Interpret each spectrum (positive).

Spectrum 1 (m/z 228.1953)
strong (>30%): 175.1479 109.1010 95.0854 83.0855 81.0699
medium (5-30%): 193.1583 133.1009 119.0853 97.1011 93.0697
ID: Ion formula C13H26NO2+; adduct and structure open. Class: Fatty Acyls. Eluted at 3.7 min.
Fragment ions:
  81.0699 = C6H9+
  83.0855 = C6H11+
  93.0697 = C7H9+
  95.0854 = C7H11+
  97.1011 = C7H13+
  109.1010 = C8H13+
  119.0853 = C9H11+
  133.1009 = C10H13+ loss of C3H13NO2
  175.1479 = C13H19+ loss of 2 H2O + NH3
  193.1583 = C13H21O+ loss of H2O + NH3

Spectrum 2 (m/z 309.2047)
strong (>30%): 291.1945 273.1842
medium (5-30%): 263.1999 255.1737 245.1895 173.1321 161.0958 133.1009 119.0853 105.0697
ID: Ion formula C18H29O4+; adduct and structure open. Eluted at 3.5 min.
Fragment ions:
  105.0697 = C8H9+
  119.0853 = C9H11+
  133.1009 = C10H13+
  161.0958 = C11H13O+
  173.1321 = C13H17+
  245.1895 = C17H25O+ loss of CH2O2 + H2O
  255.1737 = C18H23O+ loss of 3 H2O
  263.1999 = C17H27O2+ loss of CH2O2
  273.1842 = C18H25O2+ loss of 2 H2O
  291.1945 = C18H27O3+ loss of H2O

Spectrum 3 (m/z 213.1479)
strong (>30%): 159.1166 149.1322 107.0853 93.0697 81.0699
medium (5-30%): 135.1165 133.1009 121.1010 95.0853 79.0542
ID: Ion formula C12H21O3+; adduct and structure open. Eluted at 3.7 min.
Fragment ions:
  79.0542 = C6H7+
  81.0699 = C6H9+
  93.0697 = C7H9+
  95.0853 = C7H11+
  107.0853 = C8H11+
  121.1010 = C9H13+ loss of C3H8O3
  133.1009 = C10H13+ loss of C2H8O3
  135.1165 = C10H15+ loss of C2H6O3
  149.1322 = C11H17+ loss of CH2O2 + H2O
  159.1166 = C12H15+ loss of 3 H2O

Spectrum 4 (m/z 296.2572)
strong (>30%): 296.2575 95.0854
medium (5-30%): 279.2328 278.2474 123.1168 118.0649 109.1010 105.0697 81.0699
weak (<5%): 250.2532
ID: Ion formula C18H34NO2+; adduct and structure open. Eluted at 3.6 min.
Fragment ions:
  81.0699 = C6H9+
  95.0854 = C7H11+
  105.0697 = C8H9+
  109.1010 = C8H13+
  118.0649 = C8H8N+
  123.1168 = C9H15+
  250.2532 = C17H32N+ loss of CH2O2
  278.2474 = C18H32NO+ loss of H2O
  296.2575 = precursor

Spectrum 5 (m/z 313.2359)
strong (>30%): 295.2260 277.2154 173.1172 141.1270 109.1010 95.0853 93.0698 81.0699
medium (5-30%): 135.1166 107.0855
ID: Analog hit: FA 18:2;O3 | [M+H-H2O]+ | delta +2.0157 | +H2. That gives C18H33O4+. The formula is firmer than the structure. Eluted at 3.8 min.
Fragment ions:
  81.0699 = C6H9+
  93.0698 = C7H9+
  95.0853 = C7H11+
  107.0855 = C8H11+
  109.1010 = C8H13+
  135.1166 = C10H15+
  277.2154 = C18H29O2+ loss of 2 H2O
  295.2260 = C18H31O3+ loss of H2O

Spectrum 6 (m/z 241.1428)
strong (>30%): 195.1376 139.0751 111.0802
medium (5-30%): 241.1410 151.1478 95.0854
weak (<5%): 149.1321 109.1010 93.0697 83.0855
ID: Ion formula C13H21O4+; adduct and structure open. Eluted at 3.4 min.
Fragment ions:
  83.0855 = C6H11+
  93.0697 = C7H9+
  95.0854 = C7H11+
  109.1010 = C8H13+
  111.0802 = C7H11O+
  139.0751 = C8H11O2+
  149.1321 = C11H17+ loss of C2H4O4
  151.1478 = C11H19+ loss of C2H2O4
  195.1376 = C12H19O2+ loss of CH2O2
  241.1410 = precursor

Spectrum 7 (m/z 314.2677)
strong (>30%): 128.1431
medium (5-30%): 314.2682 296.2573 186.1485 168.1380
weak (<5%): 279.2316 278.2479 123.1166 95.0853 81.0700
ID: Ion formula C18H36NO3+; adduct and structure open. Eluted at 3.6 min.
Fragment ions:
  128.1431 = C8H18N+
  168.1380 = C10H18NO+
  186.1485 = C10H20NO2+
  296.2573 = C18H34NO2+ loss of H2O
  314.2682 = precursor

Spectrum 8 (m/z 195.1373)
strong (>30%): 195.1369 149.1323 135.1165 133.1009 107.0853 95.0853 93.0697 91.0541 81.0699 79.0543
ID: Ion formula C12H19O2+; adduct and structure open. Eluted at 3.8 min.
Fragment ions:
  79.0543 = C6H7+
  81.0699 = C6H9+
  91.0541 = C7H7+
  93.0697 = C7H9+
  95.0853 = C7H11+
  107.0853 = C8H11+ loss of C4H8O2
  133.1009 = C10H13+ loss of C2H6O2
  135.1165 = C10H15+ loss of C2H4O2
  149.1323 = C11H17+ loss of CH2O2
  195.1369 = precursor

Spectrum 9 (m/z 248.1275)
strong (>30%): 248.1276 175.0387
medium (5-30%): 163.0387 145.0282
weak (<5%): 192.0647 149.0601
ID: Ion formula C14H18NO3+; adduct and structure open. Class: Benzodioxoles. Eluted at 3.7 min.
Fragment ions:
  145.0282 = C9H5O2+
  163.0387 = C9H7O3+ loss of C5H11N
  175.0387 = C10H7O3+ loss of C4H11N
  248.1276 = precursor

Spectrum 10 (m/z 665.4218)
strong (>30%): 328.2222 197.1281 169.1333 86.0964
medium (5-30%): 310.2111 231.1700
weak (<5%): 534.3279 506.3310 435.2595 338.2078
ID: Likely formula C33H56N6O8 ([M+H]+, ion C33H57N6O8+). Class: Polypeptides. Eluted at 3.4 min.
Fragment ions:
  86.0964 = C5H12N+
  169.1333 = C9H17N2O+
  197.1281 = C10H17N2O2+
  231.1700 = C11H23N2O3+
  310.2111 = C16H28N3O3+
  328.2222 = C16H30N3O4+

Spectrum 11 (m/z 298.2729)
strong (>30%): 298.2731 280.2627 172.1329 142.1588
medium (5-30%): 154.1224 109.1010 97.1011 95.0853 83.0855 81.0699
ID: Ion formula C18H36NO2+; adduct and structure open. Eluted at 3.9 min.
Fragment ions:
  81.0699 = C6H9+
  83.0855 = C6H11+
  95.0853 = C7H11+
  97.1011 = C7H13+
  109.1010 = C8H13+
  142.1588 = C9H20N+
  154.1224 = C9H16NO+
  172.1329 = C9H18NO2+
  280.2627 = C18H34NO+ loss of H2O
  298.2731 = precursor

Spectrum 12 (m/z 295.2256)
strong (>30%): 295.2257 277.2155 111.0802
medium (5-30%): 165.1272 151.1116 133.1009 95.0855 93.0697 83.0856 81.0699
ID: Ion formula C18H31O3+; adduct and structure open. Eluted at 3.7 min.
Fragment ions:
  81.0699 = C6H9+
  83.0856 = C6H11+
  93.0697 = C7H9+
  95.0855 = C7H11+
  111.0802 = C7H11O+
  133.1009 = C10H13+
  151.1116 = C10H15O+
  165.1272 = C11H17O+
  277.2155 = C18H29O2+ loss of H2O
  295.2257 = precursor

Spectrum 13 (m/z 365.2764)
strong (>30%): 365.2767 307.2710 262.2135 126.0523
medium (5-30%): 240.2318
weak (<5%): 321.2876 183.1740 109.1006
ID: Lauramidopropyl betaine, CCCCCCCCCCCC(=O)NCCC[N+](C)(C)CC(=O)[O-] or a close isomer (C19H38N2O3, [M+Na]+). Class: Carboxylic acids and derivatives. Eluted at 3.9 min.
Structure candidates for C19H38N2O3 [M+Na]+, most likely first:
  Lauramidopropyl betaine, CCCCCCCCCCCC(=O)NCCC[N+](C)(C)CC(=O)[O-]: 94%
  not listed: 6%
Fragment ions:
  126.0523 = C4H9NNaO2+
  240.2318 = C15H30NO+
  262.2135 = C15H29NNaO+
  307.2710 = C17H36N2NaO+ loss of C2H2O2
  365.2767 = precursor

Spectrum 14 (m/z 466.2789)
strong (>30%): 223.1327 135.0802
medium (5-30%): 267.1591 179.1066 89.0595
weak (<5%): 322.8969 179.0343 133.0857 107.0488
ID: Likely formula C25H36O7 ([M+NH4]+, ion C25H40NO7+). Class: Benzene and substituted derivatives. Eluted at 3.9 min.
Structure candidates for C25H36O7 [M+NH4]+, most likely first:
  CC(C)(c1ccc(OCCOCCO)cc1)c1ccc(OCCOCCOCCO)cc1 (in silico): 21%
  not listed: 79%
Fragment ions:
  135.0802 = C9H11O+
  179.1066 = C11H15O2+
  223.1327 = C13H19O3+
  267.1591 = C15H23O4+

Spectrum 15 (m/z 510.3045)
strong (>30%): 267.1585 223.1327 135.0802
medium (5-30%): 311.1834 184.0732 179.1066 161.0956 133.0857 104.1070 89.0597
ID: Likely formula C27H40O8 ([M+NH4]+, ion C27H44NO8+). Class: Benzene and substituted derivatives. Eluted at 3.9 min.
Structure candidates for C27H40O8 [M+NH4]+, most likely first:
  CC(C)(c1ccc(OCCOCCOCCO)cc1)c1ccc(OCCOCCOCCO)cc1: 25%
  CC(C)(c1ccc(OCCOCCO)cc1)c1ccc(OCCOCCOCCOCCO)cc1 (in silico): 8%
  CCC(c1ccc(OCCOCCOCCO)cc1)c1ccc(OCCOCCOCCO)cc1: 4%
  not listed: 63%
Fragment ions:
  135.0802 = C9H11O+
  161.0956 = C11H13O+
  179.1066 = C11H15O2+
  223.1327 = C13H19O3+
  267.1585 = C15H23O4+

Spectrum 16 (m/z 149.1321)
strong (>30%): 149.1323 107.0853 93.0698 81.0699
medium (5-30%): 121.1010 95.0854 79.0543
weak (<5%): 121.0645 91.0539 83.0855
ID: Ion formula C11H17+; adduct and structure open. Eluted at 3.7 min.
Fragment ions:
  79.0543 = C6H7+ loss of C5H10
  81.0699 = C6H9+ loss of C5H8
  83.0855 = C6H11+ loss of C5H6
  91.0539 = C7H7+ loss of C4H10
  93.0698 = C7H9+ loss of C4H8
  95.0854 = C7H11+ loss of C4H6
  107.0853 = C8H11+ loss of C3H6
  121.1010 = C9H13+ loss of C2H4
  149.1323 = precursor

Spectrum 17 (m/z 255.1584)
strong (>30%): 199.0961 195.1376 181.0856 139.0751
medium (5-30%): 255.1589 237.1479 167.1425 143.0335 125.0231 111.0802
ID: Ion formula C14H23O4+; adduct and structure open. Eluted at 4.1 min.
Fragment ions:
  111.0802 = C7H11O+
  125.0231 = C6H5O3+
  139.0751 = C8H11O2+
  143.0335 = C6H7O4+
  167.1425 = C11H19O+ loss of C3H4O3
  181.0856 = C10H13O3+ loss of C4H10O
  195.1376 = C12H19O2+ loss of C2H4O2
  199.0961 = C10H15O4+ loss of C4H8
  237.1479 = C14H21O3+ loss of H2O
  255.1589 = precursor

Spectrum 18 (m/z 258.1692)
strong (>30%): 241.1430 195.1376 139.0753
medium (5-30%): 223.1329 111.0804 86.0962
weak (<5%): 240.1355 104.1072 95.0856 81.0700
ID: Ion formula C13H24NO4+; adduct and structure open. Eluted at 3.4 min.
Fragment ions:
  81.0700 = C6H9+
  95.0856 = C7H11+
  111.0804 = C7H11O+
  139.0753 = C8H11O2+
  195.1376 = C12H19O2+ loss of CH5NO2
  223.1329 = C13H19O3+ loss of H2O + NH3
  241.1430 = C13H21O4+ loss of NH3

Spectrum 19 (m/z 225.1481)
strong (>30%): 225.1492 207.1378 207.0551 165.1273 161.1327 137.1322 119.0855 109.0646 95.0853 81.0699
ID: Level 4: C13H21O3+. Eluted at 3.4 min.
Fragment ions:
  81.0699 = C6H9+
  95.0853 = C7H11+
  109.0646 = C7H9O+
  119.0855 = C9H11+
  137.1322 = C10H17+ loss of C3H4O3
  161.1327 = C12H17+ loss of CH2O2 + H2O
  165.1273 = C11H17O+ loss of C2H4O2
  207.1378 = C13H19O2+ loss of H2O
  225.1492 = precursor

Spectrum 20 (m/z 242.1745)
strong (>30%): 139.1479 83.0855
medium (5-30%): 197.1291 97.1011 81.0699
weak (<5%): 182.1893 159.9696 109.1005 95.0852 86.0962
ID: Ion formula C13H24NO3+; adduct and structure open. Class: Carboxylic acids and derivatives. Eluted at 3.6 min.
Fragment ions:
  81.0699 = C6H9+
  83.0855 = C6H11+
  95.0852 = C7H11+
  97.1011 = C7H13+
  139.1479 = C10H19+

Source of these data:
Species: Homo sapiens
MS platform: Q Exactive
Sample: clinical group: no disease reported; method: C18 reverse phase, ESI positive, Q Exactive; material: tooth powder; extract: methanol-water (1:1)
Project: phase2 1000 teeth
Repository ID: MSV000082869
